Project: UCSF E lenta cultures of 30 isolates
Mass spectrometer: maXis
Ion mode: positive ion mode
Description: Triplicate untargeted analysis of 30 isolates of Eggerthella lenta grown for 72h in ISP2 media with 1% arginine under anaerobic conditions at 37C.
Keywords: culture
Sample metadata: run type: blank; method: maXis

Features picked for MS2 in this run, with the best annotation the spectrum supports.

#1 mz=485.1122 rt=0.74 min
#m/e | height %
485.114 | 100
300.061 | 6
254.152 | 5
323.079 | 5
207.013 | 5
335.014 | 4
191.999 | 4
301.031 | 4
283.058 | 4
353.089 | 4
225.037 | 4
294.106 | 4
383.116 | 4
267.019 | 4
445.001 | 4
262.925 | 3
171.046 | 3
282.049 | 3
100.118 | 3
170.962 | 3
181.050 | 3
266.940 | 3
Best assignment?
The ion is C23H21F3N2NaO3S+. Another ion of the same compound would help confirm this.
Peak assignments: 181.050: C7H11F2OS+ | 485.114: C23H21F3N2NaO3S+ (precursor)

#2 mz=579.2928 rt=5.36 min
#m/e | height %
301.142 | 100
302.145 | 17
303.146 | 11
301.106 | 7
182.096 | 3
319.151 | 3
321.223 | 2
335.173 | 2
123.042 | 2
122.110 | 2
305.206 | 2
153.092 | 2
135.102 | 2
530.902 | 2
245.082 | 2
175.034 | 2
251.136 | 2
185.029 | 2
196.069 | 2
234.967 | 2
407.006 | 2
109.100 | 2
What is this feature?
The ion is C32H44NaO8+.
Peak assignments: 301.106: C15H18NaO5+ | 301.142: C16H22NaO4+

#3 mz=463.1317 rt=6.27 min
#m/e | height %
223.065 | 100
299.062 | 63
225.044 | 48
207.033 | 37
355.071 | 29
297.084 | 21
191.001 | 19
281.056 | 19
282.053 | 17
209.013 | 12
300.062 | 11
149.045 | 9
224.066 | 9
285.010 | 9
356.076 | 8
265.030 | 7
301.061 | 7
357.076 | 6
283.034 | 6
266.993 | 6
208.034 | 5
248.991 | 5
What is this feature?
The ion is C23H22F3N2O3S+.
Peak assignments: 209.013: C7H6F3NOS+• | 266.993: C12H5F2O3S+ (loss of C11H17FN2) | 282.053: C17H7F3N+ (loss of C6H15NO3S) | 299.062: C16H9F2N2O2+ (loss of C7H13FOS)

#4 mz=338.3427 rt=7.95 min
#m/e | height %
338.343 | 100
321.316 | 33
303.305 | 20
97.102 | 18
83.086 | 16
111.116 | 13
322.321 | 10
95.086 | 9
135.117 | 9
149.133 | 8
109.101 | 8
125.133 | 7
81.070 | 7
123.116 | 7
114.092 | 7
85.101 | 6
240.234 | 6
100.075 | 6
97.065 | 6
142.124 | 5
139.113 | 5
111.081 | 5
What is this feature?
Lipid FA 22:1 amide (C22H43NO, [M+H]+), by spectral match. Double-bond position and branching are not determined.
Peak assignments: 81.070: C6H9+ | 83.086: C6H11+ | 85.101: C6H13+ | 95.086: C7H11+ | 97.065: C6H9O+ | 97.102: C7H13+ | 109.101: C8H13+ | 111.081: C7H11O+ | 114.092: C6H12NO+ | 123.116: C9H15+ | 125.133: C9H17+ | 135.117: C10H15+ | 139.113: C9H15O+ (loss of C13H29N) | 142.124: C8H16NO+ (loss of C14H28) | 149.133: C11H17+ (loss of C11H27NO) | 303.305: C22H39+ (loss of H2O + NH3) | 321.316: C22H41O+ (loss of NH3) | 338.343: C22H44NO+ (precursor)

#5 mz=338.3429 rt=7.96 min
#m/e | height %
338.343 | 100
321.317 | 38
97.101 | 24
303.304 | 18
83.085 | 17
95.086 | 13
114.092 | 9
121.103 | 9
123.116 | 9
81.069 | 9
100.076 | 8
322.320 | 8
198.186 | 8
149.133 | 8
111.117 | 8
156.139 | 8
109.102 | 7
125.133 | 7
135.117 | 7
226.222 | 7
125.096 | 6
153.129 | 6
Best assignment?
C22H43NO, seen as [M+H]+: FA 22:1 amide.
Peak assignments: 81.069: C6H9+ | 83.085: C6H11+ | 95.086: C7H11+ | 97.101: C7H13+ | 100.076: C5H10NO+ | 109.102: C8H13+ | 111.117: C8H15+ | 114.092: C6H12NO+ | 123.116: C9H15+ | 125.096: C8H13O+ | 125.133: C9H17+ | 135.117: C10H15+ | 149.133: C11H17+ (loss of C11H27NO) | 156.139: C9H18NO+ (loss of C13H26) | 198.186: C12H24NO+ (loss of C10H20) | 303.304: C22H39+ (loss of H2O + NH3) | 321.317: C22H41O+ (loss of NH3) | 338.343: C22H44NO+ (precursor)

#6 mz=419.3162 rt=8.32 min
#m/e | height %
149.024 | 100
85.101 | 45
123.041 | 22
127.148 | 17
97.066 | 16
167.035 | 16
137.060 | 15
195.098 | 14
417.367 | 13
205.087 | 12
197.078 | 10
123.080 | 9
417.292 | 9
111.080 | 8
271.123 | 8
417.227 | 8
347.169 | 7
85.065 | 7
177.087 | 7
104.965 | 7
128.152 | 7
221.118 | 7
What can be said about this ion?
The ion is C26H43O4+.
Possible structures for C26H42O4 [M+H]+ (probability): Diisononyl phthalate, CC(C)CCCCCCOC(=O)c1ccccc1C(=O)OCCCCCCC(C)C, p=0.25 | bis(4,5-dimethylheptyl) benzene-1,2-dicarboxylate, CCC(C)C(C)CCCOC(=O)c1ccccc1C(=O)OCCCC(C)C(C)CC, p=0.05 | Octyl decyl phthalate, CCCCCCCCCCOC(=O)c1ccccc1C(=O)OCCCCCCCC, p=0.04 | something else, p=0.66
Peak assignments: 85.065: C5H9O+ | 85.101: C6H13+ | 111.080: C7H11O+ | 123.080: C8H11O+ | 127.148: C9H19+ | 137.060: C8H9O2+ | 149.024: C8H5O3+ | 167.035: C8H7O4+ | 205.087: C12H13O3+ | 221.118: C13H17O3+ (loss of C13H26O)

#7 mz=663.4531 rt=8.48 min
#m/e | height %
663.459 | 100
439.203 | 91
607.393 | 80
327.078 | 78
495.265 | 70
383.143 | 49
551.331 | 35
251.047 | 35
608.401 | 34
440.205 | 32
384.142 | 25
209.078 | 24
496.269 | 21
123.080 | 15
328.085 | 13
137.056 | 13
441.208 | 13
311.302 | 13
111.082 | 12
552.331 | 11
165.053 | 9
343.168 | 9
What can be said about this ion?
Formula C42H63O4P, ion [M+H]+. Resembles Tris(2,4-di-tert-butylphenyl)phosphate (CC(C)(C)c1ccc(OP(=O)(Oc2ccc(C(C)(C)C)cc2C(C)(C)C)Oc2ccc(C(C)(C)C)cc2C(C)(C)C)c(C(C)(C)C)c1) but not peak for peak; possibly an isomer.
Peak assignments: 327.078: C18H16O4P+ | 383.143: C22H24O4P+ | 439.203: C26H32O4P+ | 495.265: C30H40O4P+ (loss of C12H24) | 551.331: C34H48O4P+ (loss of C8H16) | 607.393: C38H56O4P+ (loss of C4H8) | 608.401: C38H57O4P+• | 663.459: C42H64O4P+ (precursor)

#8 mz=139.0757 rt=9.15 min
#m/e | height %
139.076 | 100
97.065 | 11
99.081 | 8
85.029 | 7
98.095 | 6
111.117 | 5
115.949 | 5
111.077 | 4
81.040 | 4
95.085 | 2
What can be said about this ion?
Likely formula C8H10O2 ([M+H]+, ion C8H11O2+).
Possible structures for C8H10O2 [M+H]+ (probability): 3-Acetyl-2,5-dimethylfuran, CC(=O)c1cc(C)oc1C, p=0.44 | 5,5-dimethyl-3-oxocyclopentene-1-carbaldehyde, CC1(C)CC(=O)C=C1C=O, p=0.07 | something else, p=0.49
Peak assignments: 85.029: C4H5O2+ (loss of C4H6) | 95.085: C7H11+ (loss of CO2) | 97.065: C6H9O+ (loss of C2H2O) | 139.076: C8H11O2+ (precursor)
